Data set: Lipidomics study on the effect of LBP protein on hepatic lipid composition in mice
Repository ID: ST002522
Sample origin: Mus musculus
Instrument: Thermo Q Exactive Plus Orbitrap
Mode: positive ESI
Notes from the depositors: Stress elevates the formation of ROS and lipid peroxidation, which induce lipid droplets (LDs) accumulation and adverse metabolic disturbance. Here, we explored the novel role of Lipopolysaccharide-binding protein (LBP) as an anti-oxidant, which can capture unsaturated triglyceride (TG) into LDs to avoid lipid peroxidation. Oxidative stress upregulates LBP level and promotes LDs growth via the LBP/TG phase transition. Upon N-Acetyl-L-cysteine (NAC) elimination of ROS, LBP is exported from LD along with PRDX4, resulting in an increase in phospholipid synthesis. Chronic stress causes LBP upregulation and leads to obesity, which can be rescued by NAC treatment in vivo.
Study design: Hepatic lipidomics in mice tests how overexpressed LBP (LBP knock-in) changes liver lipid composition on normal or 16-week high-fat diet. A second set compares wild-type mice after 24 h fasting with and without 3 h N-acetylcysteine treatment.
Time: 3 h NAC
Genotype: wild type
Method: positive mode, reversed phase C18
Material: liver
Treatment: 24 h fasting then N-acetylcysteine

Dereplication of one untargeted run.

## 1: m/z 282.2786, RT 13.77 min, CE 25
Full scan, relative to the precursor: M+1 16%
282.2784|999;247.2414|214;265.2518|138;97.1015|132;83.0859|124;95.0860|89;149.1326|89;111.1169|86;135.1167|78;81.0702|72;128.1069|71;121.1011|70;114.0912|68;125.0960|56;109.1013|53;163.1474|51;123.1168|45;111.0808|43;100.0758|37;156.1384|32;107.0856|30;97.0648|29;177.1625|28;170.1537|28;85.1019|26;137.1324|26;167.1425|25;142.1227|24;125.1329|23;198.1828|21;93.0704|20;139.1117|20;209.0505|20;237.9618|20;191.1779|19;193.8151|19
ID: Composition C18H36NO+; not identified further. Likely class: Fatty Acyls. Confidence 1.00.
Peaks: 81.0702 C6H9+; 83.0859 C6H11+ (C12H25NO lost); 85.1019 C6H13+ (C12H23NO lost); 93.0704 C7H9+ (C11H27NO lost); 95.0860 C7H11+ (C11H25NO lost); 97.0648 C6H9O+ (C12H27N lost); 97.1015 C7H13+ (C11H23NO lost); 100.0758 C5H10NO+ (C13H26 lost); 107.0856 C8H11+ (C10H25NO lost); 109.1013 C8H13+ (C10H23NO lost); 111.0808 C7H11O+ (C11H25N lost); 111.1169 C8H15+ (C10H21NO lost); 114.0912 C6H12NO+ (C12H24 lost); 121.1011 C9H13+ (C9H23NO lost); 123.1168 C9H15+ (C9H21NO lost); 125.0960 C8H13O+ (C10H23N lost); 125.1329 C9H17+ (C9H19NO lost); 128.1069 C7H14NO+ (C11H22 lost); 135.1167 C10H15+ (C8H21NO lost); 137.1324 C10H17+ (C8H19NO lost); 139.1117 C9H15O+ (C9H21N lost); 142.1227 C8H16NO+ (C10H20 lost); 149.1326 C11H17+ (C7H19NO lost); 156.1384 C9H18NO+ (C9H18 lost); 167.1425 C11H19O+ (C7H17N lost); 170.1537 C10H20NO+ (C8H16 lost); 247.2414 C18H31+ (H2O + NH3 lost); 282.2784 precursor

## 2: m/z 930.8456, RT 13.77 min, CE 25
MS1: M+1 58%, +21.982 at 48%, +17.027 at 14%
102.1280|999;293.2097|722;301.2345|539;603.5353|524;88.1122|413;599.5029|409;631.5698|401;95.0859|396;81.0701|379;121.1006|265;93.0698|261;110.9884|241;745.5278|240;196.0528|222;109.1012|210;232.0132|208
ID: Composition C59H112NO6+; not identified further. Confidence 0.97.
Peaks: 81.0701 C6H9+; 93.0698 C7H9+; 95.0859 C7H11+; 109.1012 C8H13+; 121.1006 C9H13+; 196.0528 C13H8O2+•; 603.5353 C39H71O4+; 631.5698 C41H75O4+

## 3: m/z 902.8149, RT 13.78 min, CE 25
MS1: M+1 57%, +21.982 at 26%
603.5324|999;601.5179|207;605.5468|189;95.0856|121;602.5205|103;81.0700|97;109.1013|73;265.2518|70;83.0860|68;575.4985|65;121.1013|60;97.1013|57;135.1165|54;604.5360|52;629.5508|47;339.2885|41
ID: triacylglycerol; TG 54:3; C57H104O6; [M+NH4]+.
Peaks: 81.0700 C6H9+; 83.0860 C6H11+; 95.0856 C7H11+; 97.1013 C7H13+; 109.1013 C8H13+; 121.1013 C9H13+; 135.1165 C10H15+; 339.2885 C21H39O3+; 601.5179 C39H69O4+; 629.5508 C41H73O4+

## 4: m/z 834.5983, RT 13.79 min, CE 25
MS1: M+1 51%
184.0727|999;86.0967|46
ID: PC 40:6, C48H84NO8P, [M+H]+; phosphatidylcholine by its class-specific fragments.
Peaks: 86.0967 C5H12N+; 184.0727 C5H15NO4P+

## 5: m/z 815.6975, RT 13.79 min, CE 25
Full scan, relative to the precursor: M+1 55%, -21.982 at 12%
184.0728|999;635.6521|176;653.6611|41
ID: sphingomyelin; SM 42:1;O2; C47H95N2O6P; [M+H]+.
Peaks: 184.0728 C5H15NO4P+; 635.6521 C46H83+ (CH13N2O6P lost); 653.6611 C46H85O+ (CH11N2O5P lost)

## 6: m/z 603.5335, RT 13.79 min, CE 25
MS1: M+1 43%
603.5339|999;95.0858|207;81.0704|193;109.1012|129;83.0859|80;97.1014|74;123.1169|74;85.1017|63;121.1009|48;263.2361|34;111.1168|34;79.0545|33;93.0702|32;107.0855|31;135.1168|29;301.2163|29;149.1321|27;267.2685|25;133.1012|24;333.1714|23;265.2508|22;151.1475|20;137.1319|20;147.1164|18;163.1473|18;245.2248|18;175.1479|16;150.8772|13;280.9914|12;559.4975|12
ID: Composition C39H71O4+; not identified further. Confidence 0.99. May be an in-source fragment of 2.
Peaks: 79.0545 C6H7+; 81.0704 C6H9+; 83.0859 C6H11+; 85.1017 C6H13+; 93.0702 C7H9+; 95.0858 C7H11+; 97.1014 C7H13+; 107.0855 C8H11+; 109.1012 C8H13+; 111.1168 C8H15+; 121.1009 C9H13+; 123.1169 C9H15+; 133.1012 C10H13+; 135.1168 C10H15+; 137.1319 C10H17+; 147.1164 C11H15+; 149.1321 C11H17+; 151.1475 C11H19+; 175.1479 C13H19+; 267.2685 C18H35O+; 301.2163 C20H29O2+; 603.5339 precursor

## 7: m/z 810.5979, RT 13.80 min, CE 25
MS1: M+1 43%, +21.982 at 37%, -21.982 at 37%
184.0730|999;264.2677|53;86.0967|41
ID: Level 3: PC 38:4 | C46H84NO8P | [M+H]+.
Peaks: 86.0967 C5H12N+; 184.0730 C5H15NO4P+

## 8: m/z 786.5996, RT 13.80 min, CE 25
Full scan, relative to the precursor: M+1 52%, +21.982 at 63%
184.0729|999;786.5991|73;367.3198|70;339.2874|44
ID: Lipid: PC 36:2 (C44H84NO8P, [M+H]+).
Peaks: 184.0729 C5H15NO4P+; 367.3198 C23H43O3+; 786.5991 precursor
